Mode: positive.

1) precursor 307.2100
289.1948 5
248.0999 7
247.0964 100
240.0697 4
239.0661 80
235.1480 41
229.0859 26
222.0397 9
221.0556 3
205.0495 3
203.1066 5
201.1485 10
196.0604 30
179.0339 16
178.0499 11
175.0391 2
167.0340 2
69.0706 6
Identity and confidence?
No confident match or formula. RT = 30.4 min

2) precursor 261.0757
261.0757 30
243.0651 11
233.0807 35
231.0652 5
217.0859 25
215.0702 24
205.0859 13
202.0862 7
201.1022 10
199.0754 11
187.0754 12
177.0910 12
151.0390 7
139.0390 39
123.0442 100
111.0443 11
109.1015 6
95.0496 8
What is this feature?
Ion formula C14H13O5+; adduct and structure open. RT = 30.4 min.
Peak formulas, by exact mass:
  95.0496 C6H7O+
  111.0443 C6H7O2+
  123.0442 C7H7O2+
  139.0390 C7H7O3+
  151.0390 C8H7O3+
  177.0910 C11H13O2+
  187.0754 C12H11O2+
  199.0754 C13H11O2+
  205.0859 C12H13O3+
  215.0702 C13H11O3+
  217.0859 C13H13O3+
  231.0652 C13H11O4+
  233.0807 C13H13O4+
  243.0651 C14H11O4+
  261.0757 precursor

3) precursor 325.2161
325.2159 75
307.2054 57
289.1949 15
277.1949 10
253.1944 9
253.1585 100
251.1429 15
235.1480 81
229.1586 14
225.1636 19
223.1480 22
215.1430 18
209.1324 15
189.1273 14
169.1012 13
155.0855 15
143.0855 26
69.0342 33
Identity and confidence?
Ion formula C22H29O2+; adduct and structure open. RT = 30.5 min.
Peak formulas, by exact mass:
  69.0342 C4H5O+
  143.0855 C11H11+
  155.0855 C12H11+
  169.1012 C13H13+
  189.1273 C13H17O+
  209.1324 C16H17+
  215.1430 C15H19O+
  223.1480 C17H19+
  225.1636 C17H21+
  229.1586 C16H21O+
  235.1480 C18H19+
  251.1429 C18H19O+
  253.1585 C18H21O+
  277.1949 C21H25+
  289.1949 C22H25+
  307.2054 C22H27O+
  325.2159 precursor

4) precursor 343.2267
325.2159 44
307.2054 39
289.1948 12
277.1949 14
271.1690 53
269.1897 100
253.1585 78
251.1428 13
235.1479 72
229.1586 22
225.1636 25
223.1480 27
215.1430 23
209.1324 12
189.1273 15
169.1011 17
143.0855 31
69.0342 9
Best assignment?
Ion formula C22H31O3+; adduct and structure open. RT = 30.5 min.
Peak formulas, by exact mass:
  69.0342 C4H5O+
  143.0855 C11H11+
  169.1011 C13H13+
  189.1273 C13H17O+
  209.1324 C16H17+
  215.1430 C15H19O+
  223.1480 C17H19+
  225.1636 C17H21+
  229.1586 C16H21O+
  253.1585 C18H21O+
  269.1897 C19H25O+
  277.1949 C21H25+
  289.1948 C22H25+
  307.2054 C22H27O+
  325.2159 C22H29O2+

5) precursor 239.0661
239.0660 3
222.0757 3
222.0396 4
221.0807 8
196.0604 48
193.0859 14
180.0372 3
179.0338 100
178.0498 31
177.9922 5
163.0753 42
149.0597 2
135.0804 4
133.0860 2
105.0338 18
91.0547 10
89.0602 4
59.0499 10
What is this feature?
Ion formula probably C10H11N2O5+. RT = 30.5 min.
Peak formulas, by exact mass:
  59.0499 C3H7O+
  91.0547 C7H7+
  105.0338 C7H5O+
  178.0498 C9H8NO3+
  179.0338 C9H7O4+
  196.0604 C9H10NO4+
  239.0660 precursor

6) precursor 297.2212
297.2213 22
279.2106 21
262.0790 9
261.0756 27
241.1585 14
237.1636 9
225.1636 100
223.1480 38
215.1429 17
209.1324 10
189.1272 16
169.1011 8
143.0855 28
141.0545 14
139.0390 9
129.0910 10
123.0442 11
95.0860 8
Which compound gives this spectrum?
Ion formula probably C21H29O+. RT = 30.5 min.
Peak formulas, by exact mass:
  95.0860 C7H11+
  143.0855 C11H11+
  169.1011 C13H13+
  189.1272 C13H17O+
  209.1324 C16H17+
  215.1429 C15H19O+
  223.1480 C17H19+
  225.1636 C17H21+
  237.1636 C18H21+
  241.1585 C17H21O+
  279.2106 C21H27+
  297.2213 precursor

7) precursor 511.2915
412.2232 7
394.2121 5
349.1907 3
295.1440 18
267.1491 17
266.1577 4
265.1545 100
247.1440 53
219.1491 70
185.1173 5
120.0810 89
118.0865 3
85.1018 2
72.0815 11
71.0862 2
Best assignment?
C28H39N4O5+; most likely C28H38N4O5 as [M+H]+. No structure assigned. Class: Polypeptides. RT = 30.6 min.
Peak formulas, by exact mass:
  72.0815 C4H10N+
  120.0810 C8H10N+
  185.1173 C10H17O3+
  219.1491 C13H19N2O+
  247.1440 C14H19N2O2+
  265.1545 C14H21N2O3+
  267.1491 C17H19N2O+
  295.1440 C18H19N2O2+
  394.2121 C23H28N3O3+
  412.2232 C23H30N3O4+
Possible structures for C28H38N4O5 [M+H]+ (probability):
  CC(C)C(N)C(=O)NC(Cc1ccccc1)C(=O)NC(Cc1ccccc1)C(=O)NC(C(=O)O)C(C)C (in silico) (0.20)
  Bilaid A, CC(C)C(NC(=O)C(N)Cc1ccccc1)C(=O)NC(C(=O)NC(Cc1ccccc1)C(=O)O)C(C)C (0.05)
  something else (0.75)

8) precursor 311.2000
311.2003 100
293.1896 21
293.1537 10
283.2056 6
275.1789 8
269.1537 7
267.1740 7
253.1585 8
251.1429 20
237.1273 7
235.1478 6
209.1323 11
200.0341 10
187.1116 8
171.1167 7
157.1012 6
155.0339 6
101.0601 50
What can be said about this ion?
Ion formula C21H27O2+; adduct and structure open. RT = 30.6 min.
Peak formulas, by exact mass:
  101.0601 C5H9O2+
  157.1012 C12H13+
  171.1167 C13H15+
  187.1116 C13H15O+
  209.1323 C16H17+
  235.1478 C18H19+
  237.1273 C17H17O+
  251.1429 C18H19O+
  253.1585 C18H21O+
  269.1537 C18H21O2+
  283.2056 C20H27O+
  311.2003 precursor

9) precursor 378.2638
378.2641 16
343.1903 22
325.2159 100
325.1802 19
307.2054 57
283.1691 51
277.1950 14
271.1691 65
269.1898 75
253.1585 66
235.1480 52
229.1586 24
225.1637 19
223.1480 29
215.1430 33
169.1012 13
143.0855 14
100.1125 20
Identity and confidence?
C22H36NO4+; most likely C22H32O4 as [M+NH4]+. No structure assigned. RT = 30.7 min.
Peak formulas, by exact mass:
  143.0855 C11H11+
  169.1012 C13H13+
  215.1430 C15H19O+
  229.1586 C16H21O+
  269.1898 C19H25O+
  277.1950 C21H25+
  283.1691 C19H23O2+
  307.2054 C22H27O+
  325.2159 C22H29O2+
  378.2641 precursor
Possible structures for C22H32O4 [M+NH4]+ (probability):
  Iloprost, CC#CCC(C)C(O)C=CC1C(O)CC2CC(=CCCCC(=O)O)CC21 (0.14)
  something else (0.86)

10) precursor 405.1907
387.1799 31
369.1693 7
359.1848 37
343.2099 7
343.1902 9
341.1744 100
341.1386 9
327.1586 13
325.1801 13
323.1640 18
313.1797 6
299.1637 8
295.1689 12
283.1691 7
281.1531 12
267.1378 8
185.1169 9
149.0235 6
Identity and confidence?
C22H29O7+; most likely C22H28O7 as [M+H]+. No structure assigned. RT = 30.7 min.
Peak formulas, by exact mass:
  149.0235 C8H5O3+
  185.1169 C10H17O3+
  267.1378 C18H19O2+
  283.1691 C19H23O2+
  313.1797 C20H25O3+
  323.1640 C21H23O3+
  325.1801 C21H25O3+
  341.1386 C20H21O5+
  341.1744 C21H25O4+
  343.1902 C21H27O4+
  369.1693 C22H25O5+
  387.1799 C22H27O6+

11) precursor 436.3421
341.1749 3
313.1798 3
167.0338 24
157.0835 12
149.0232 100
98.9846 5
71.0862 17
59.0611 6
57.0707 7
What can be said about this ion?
C26H46NO4+; most likely C26H42O4 as [M+NH4]+. No structure assigned. Class: Benzene and substituted derivatives. RT = 30.7 min.
Peak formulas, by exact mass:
  57.0707 C4H9+
  71.0862 C5H11+
  149.0232 C8H5O3+
  167.0338 C8H7O4+
Possible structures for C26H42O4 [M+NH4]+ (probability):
  Dinonyl phthalate, CCCCCCCCCOC(=O)c1ccccc1C(=O)OCCCCCCCCC (0.11)
  Octyl decyl phthalate, CCCCCCCCCCOC(=O)c1ccccc1C(=O)OCCCCCCCC (0.05)
  1-O-heptyl 2-O-undecyl benzene-1,2-dicarboxylate, CCCCCCCCCCCOC(=O)c1ccccc1C(=O)OCCCCCCC (0.04)
  bis(2-ethylheptyl) benzene-1,2-dicarboxylate, CCCCCC(CC)COC(=O)c1ccccc1C(=O)OCC(CC)CCCCC (0.03)
  something else (0.77)

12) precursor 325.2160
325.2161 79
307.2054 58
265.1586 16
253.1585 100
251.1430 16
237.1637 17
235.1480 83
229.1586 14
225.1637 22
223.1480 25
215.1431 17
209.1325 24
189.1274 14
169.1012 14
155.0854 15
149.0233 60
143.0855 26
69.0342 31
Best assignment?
Ion formula C22H29O2+; adduct and structure open. RT = 31.0 min.
Peak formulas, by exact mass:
  69.0342 C4H5O+
  143.0855 C11H11+
  155.0854 C12H11+
  169.1012 C13H13+
  189.1274 C13H17O+
  209.1325 C16H17+
  215.1431 C15H19O+
  223.1480 C17H19+
  225.1637 C17H21+
  229.1586 C16H21O+
  235.1480 C18H19+
  237.1637 C18H21+
  251.1430 C18H19O+
  253.1585 C18H21O+
  265.1586 C19H21O+
  307.2054 C22H27O+
  325.2161 precursor

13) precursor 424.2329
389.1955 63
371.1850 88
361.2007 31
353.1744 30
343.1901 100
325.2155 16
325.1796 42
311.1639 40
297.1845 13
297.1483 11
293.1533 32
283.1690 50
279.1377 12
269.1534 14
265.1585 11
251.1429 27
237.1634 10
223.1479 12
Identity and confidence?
C22H34NO7+; most likely C22H30O7 as [M+NH4]+. No structure assigned. RT = 31.1 min.
Peak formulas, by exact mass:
  223.1479 C17H19+
  265.1585 C19H21O+
  279.1377 C19H19O2+
  283.1690 C19H23O2+
  297.1483 C19H21O3+
  311.1639 C20H23O3+
  325.1796 C21H25O3+
  343.1901 C21H27O4+
  353.1744 C22H25O4+
  361.2007 C21H29O5+
  371.1850 C22H27O5+
  389.1955 C22H29O6+
Possible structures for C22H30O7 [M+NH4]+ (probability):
  C=C1CC23CC1(O)CCC2C1(C=O)CC(O)CC(C)(C(=O)OC)C1C3C(=O)OC (0.18)
  C=C1C(O)C23CC1(O)CCC2C1(C=O)CCCC(C)(C(=O)OC)C1C3C(=O)OC (0.05)
  C=C1CC23CC1(O)C(O)CC2C1(C=O)CCCC(C)(C(=O)OC)C1C3C(=O)OC (0.05)
  C=C1CC23CC1(O)CCC2C1(C=O)CCC(O)C(C)(C(=O)OC)C1C3C(=O)OC (0.04)
  something else (0.68)

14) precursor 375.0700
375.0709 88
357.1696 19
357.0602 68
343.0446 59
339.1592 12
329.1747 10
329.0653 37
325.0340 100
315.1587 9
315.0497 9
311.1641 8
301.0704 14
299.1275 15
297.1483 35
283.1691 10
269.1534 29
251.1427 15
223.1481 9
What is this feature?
C18H15O9+; most likely C18H14O9 as [M+H]+. No structure assigned. RT = 31.3 min.
Peak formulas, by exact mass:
  301.0704 C16H13O6+
  315.0497 C16H11O7+
  325.0340 C17H9O7+
  329.0653 C17H13O7+
  343.0446 C17H11O8+
  357.0602 C18H13O8+
  375.0709 precursor

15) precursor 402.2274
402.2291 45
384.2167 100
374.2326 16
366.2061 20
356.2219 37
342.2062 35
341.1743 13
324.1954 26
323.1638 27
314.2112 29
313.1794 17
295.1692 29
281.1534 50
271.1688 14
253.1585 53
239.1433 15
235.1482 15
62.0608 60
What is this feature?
Ion formula C23H32NO5+; adduct and structure open. RT = 31.4 min.
Peak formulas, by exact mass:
  62.0608 C2H8NO+
  235.1482 C18H19+
  239.1433 C17H19O+
  253.1585 C18H21O+
  281.1534 C19H21O2+
  295.1692 C20H23O2+
  314.2112 C20H28NO2+
  323.1638 C21H23O3+
  342.2062 C21H28NO3+
  356.2219 C22H30NO3+
  366.2061 C23H28NO3+
  374.2326 C22H32NO4+
  384.2167 C23H30NO4+
  402.2291 precursor

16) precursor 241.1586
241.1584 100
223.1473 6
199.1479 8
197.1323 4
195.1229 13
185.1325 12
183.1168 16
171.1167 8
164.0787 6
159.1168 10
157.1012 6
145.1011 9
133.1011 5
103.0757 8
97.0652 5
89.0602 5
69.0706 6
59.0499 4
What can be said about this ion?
Ion formula C17H21O+; adduct and structure open. RT = 31.7 min.
Peak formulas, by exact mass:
  59.0499 C3H7O+
  69.0706 C5H9+
  97.0652 C6H9O+
  133.1011 C10H13+
  145.1011 C11H13+
  157.1012 C12H13+
  159.1168 C12H15+
  171.1167 C13H15+
  183.1168 C14H15+
  185.1325 C14H17+
  197.1323 C15H17+
  199.1479 C15H19+
  241.1584 precursor

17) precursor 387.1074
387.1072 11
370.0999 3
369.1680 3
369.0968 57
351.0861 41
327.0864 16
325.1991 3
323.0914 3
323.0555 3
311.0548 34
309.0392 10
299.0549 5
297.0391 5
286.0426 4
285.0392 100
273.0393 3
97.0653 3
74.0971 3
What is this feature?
C20H19O8+; most likely C20H18O8 as [M+H]+. No structure assigned. Class: Anthracenes. RT = 32.0 min.
Peak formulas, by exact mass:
  285.0392 C15H9O6+
  297.0391 C16H9O6+
  299.0549 C16H11O6+
  309.0392 C17H9O6+
  311.0548 C17H11O6+
  327.0864 C18H15O6+
  351.0861 C20H15O6+
  369.0968 C20H17O7+
  387.1072 precursor
Possible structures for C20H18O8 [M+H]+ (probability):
  versicolorone, CC(=O)CCC(CO)c1c(O)cc2c(c1O)C(=O)c1c(O)cc(O)cc1C2=O (0.19)
  CC1(O)CCC(c2c(O)cc3c(c2O)C(=O)c2c(O)cc(O)cc2C3=O)CO1 (0.08)
  CC(=O)CCCC(O)c1c(O)cc2c(c1O)C(=O)c1c(O)cc(O)cc1C2=O (0.07)
  something else (0.66)

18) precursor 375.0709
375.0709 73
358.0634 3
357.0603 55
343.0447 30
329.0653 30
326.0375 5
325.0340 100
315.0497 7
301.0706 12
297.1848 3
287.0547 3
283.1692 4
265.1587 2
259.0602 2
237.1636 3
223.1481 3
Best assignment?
C18H15O9+; most likely C18H14O9 as [M+H]+. No structure assigned. RT = 32.1 min.
Peak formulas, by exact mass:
  301.0706 C16H13O6+
  315.0497 C16H11O7+
  325.0340 C17H9O7+
  329.0653 C17H13O7+
  343.0447 C17H11O8+
  357.0603 C18H13O8+
  375.0709 precursor

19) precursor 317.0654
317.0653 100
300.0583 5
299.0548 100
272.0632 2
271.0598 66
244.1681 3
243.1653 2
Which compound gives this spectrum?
Ion formula C16H13O7+; adduct and structure open. RT = 32.1 min.
Peak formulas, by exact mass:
  271.0598 C15H11O5+
  299.0548 C16H11O6+
  317.0653 precursor

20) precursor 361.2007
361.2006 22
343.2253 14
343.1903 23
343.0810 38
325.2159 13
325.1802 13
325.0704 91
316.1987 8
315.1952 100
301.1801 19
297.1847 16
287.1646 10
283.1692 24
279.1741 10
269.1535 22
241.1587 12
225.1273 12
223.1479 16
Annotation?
Ion formula C21H29O5+; adduct and structure open. RT = 32.2 min.
Peak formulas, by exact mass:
  223.1479 C17H19+
  225.1273 C16H17O+
  241.1587 C17H21O+
  269.1535 C18H21O2+
  279.1741 C20H23O+
  283.1692 C19H23O2+
  287.1646 C18H23O3+
  297.1847 C20H25O2+
  301.1801 C19H25O3+
  315.1952 C20H27O3+
  325.1802 C21H25O3+
  343.1903 C21H27O4+
  361.2006 precursor

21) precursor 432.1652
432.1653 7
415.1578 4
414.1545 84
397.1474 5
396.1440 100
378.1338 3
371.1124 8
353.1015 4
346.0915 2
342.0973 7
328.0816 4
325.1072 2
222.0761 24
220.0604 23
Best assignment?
C22H26NO8+; most likely C22H25NO8 as [M+H]+. No structure assigned. RT = 32.2 min.
Peak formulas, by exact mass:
  220.0604 C11H10NO4+
  222.0761 C11H12NO4+
  342.0973 C18H16NO6+
  371.1124 C20H19O7+
  396.1440 C22H22NO6+
  414.1545 C22H24NO7+
  432.1653 precursor

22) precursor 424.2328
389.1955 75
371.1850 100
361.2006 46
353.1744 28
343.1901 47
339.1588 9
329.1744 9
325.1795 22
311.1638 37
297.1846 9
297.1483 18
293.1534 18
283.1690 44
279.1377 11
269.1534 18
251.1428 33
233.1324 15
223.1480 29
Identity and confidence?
C22H34NO7+; most likely C22H30O7 as [M+NH4]+. No structure assigned. RT = 32.2 min.
Peak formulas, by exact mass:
  223.1480 C17H19+
  233.1324 C18H17+
  283.1690 C19H23O2+
  293.1534 C20H21O2+
  297.1483 C19H21O3+
  325.1795 C21H25O3+
  329.1744 C20H25O4+
  339.1588 C21H23O4+
  343.1901 C21H27O4+
  353.1744 C22H25O4+
  361.2006 C21H29O5+
  371.1850 C22H27O5+
  389.1955 C22H29O6+
Possible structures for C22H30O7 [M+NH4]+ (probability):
  C=C1CC23CC1(O)CCC2C1(C=O)CC(O)CC(C)(C(=O)OC)C1C3C(=O)OC (0.18)
  C=C1C(O)C23CC1(O)CCC2C1(C=O)CCCC(C)(C(=O)OC)C1C3C(=O)OC (0.05)
  C=C1CC23CC1(O)C(O)CC2C1(C=O)CCCC(C)(C(=O)OC)C1C3C(=O)OC (0.05)
  C=C1CC23CC1(O)CCC2C1(C=O)CCC(O)C(C)(C(=O)OC)C1C3C(=O)OC (0.04)
  something else (0.68)

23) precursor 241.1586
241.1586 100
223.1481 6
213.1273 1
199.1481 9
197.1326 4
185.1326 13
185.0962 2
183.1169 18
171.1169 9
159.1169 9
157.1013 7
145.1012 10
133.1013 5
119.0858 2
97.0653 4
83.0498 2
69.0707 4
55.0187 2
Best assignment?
Ion formula C17H21O+; adduct and structure open. RT = 32.3 min.
Peak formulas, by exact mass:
  55.0187 C3H3O+
  69.0707 C5H9+
  83.0498 C5H7O+
  97.0653 C6H9O+
  119.0858 C9H11+
  133.1013 C10H13+
  145.1012 C11H13+
  157.1013 C12H13+
  159.1169 C12H15+
  171.1169 C13H15+
  183.1169 C14H15+
  185.0962 C13H13O+
  185.1326 C14H17+
  197.1326 C15H17+
  199.1481 C15H19+
  213.1273 C15H17O+
  223.1481 C17H19+
  241.1586 precursor

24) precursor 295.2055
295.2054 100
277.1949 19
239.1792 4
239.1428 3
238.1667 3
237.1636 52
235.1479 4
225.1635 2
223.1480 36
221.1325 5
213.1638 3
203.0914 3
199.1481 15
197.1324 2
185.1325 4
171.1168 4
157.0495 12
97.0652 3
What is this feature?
Ion formula probably C21H27O+. RT = 32.3 min.
Peak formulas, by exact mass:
  97.0652 C6H9O+
  171.1168 C13H15+
  185.1325 C14H17+
  197.1324 C15H17+
  199.1481 C15H19+
  213.1638 C16H21+
  221.1325 C17H17+
  223.1480 C17H19+
  225.1635 C17H21+
  235.1479 C18H19+
  237.1636 C18H21+
  239.1428 C17H19O+
  239.1792 C18H23+
  277.1949 C21H25+
  295.2054 precursor

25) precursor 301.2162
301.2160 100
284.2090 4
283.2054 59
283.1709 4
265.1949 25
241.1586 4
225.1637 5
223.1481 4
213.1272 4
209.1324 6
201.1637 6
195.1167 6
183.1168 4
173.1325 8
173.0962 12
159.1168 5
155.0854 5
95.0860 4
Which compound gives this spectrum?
Ion formula C20H29O2+; adduct and structure open. RT = 32.4 min.
Peak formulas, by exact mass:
  95.0860 C7H11+
  155.0854 C12H11+
  159.1168 C12H15+
  173.0962 C12H13O+
  173.1325 C13H17+
  183.1168 C14H15+
  201.1637 C15H21+
  213.1272 C15H17O+
  223.1481 C17H19+
  225.1637 C17H21+
  241.1586 C17H21O+
  265.1949 C20H25+
  283.2054 C20H27O+
  301.2160 precursor

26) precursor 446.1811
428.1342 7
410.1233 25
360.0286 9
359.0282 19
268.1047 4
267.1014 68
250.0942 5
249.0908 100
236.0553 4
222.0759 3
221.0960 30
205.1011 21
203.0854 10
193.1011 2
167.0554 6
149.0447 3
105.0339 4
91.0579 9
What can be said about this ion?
C23H28NO8+; most likely C23H24O8 as [M+NH4]+. No structure assigned. RT = 32.7 min.
Peak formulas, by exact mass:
  167.0554 C5H11O6+
  203.0854 C16H11+
  205.1011 C16H13+
  221.0960 C16H13O+
  249.0908 C17H13O2+
  267.1014 C17H15O3+

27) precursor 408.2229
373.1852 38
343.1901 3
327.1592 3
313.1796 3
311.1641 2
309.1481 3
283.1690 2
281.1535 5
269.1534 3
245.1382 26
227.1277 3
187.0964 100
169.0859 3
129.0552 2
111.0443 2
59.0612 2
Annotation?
C18H34NO9+; most likely C18H30O9 as [M+NH4]+. No structure assigned. Class: Carboxylic acids and derivatives. RT = 32.7 min.
Peak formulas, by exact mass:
  187.0964 C9H15O4+
  245.1382 C12H21O5+
Possible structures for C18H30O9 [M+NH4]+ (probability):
  CC(COC(=O)CCCCC(=O)O)OCC(C)OC(=O)CCCCC(=O)O (0.19)
  CC(COCC(C)OC(=O)CCCCC(=O)O)OC(=O)CCCCC(=O)O (in silico) (0.08)
  something else (0.73)

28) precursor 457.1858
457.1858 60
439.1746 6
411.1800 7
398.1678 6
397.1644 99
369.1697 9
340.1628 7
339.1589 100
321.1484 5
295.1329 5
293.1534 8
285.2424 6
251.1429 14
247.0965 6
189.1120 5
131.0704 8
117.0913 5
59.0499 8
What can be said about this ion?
Ion formula C25H29O8+; adduct and structure open. RT = 32.8 min.
Peak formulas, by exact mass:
  59.0499 C3H7O+
  117.0913 C6H13O2+
  131.0704 C6H11O3+
  189.1120 C9H17O4+
  247.0965 C14H15O4+
  251.1429 C18H19O+
  293.1534 C20H21O2+
  295.1329 C19H19O3+
  321.1484 C21H21O3+
  339.1589 C21H23O4+
  369.1697 C22H25O5+
  397.1644 C23H25O6+
  411.1800 C24H27O6+
  457.1858 precursor

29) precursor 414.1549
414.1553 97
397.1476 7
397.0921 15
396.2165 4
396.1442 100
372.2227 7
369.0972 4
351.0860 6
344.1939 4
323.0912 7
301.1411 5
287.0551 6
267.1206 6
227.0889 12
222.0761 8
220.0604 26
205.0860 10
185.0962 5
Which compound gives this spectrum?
Ion formula C22H24NO7+; adduct and structure open. RT = 33.0 min.
Peak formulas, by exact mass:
  185.0962 C13H13O+
  205.0860 C12H13O3+
  220.0604 C11H10NO4+
  222.0761 C11H12NO4+
  287.0551 C15H11O6+
  323.0912 C19H15O5+
  351.0860 C20H15O6+
  396.1442 C22H22NO6+
  414.1553 precursor

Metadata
Organism or sample type: Aspergillus nidulans
Instrument: Q Exactive
Preparation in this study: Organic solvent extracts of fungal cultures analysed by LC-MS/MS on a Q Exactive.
Study design: Aspergillus nidulans wild type is compared with a strain in which the histone deacetylase RpdA is knocked down, to see how HDAC loss changes the secondary metabolome. Three biological replicates of each strain were extracted with organic solvent.
Extract: organic solvent extract
Genotype: wild type
Strain: FGSC A4
Title: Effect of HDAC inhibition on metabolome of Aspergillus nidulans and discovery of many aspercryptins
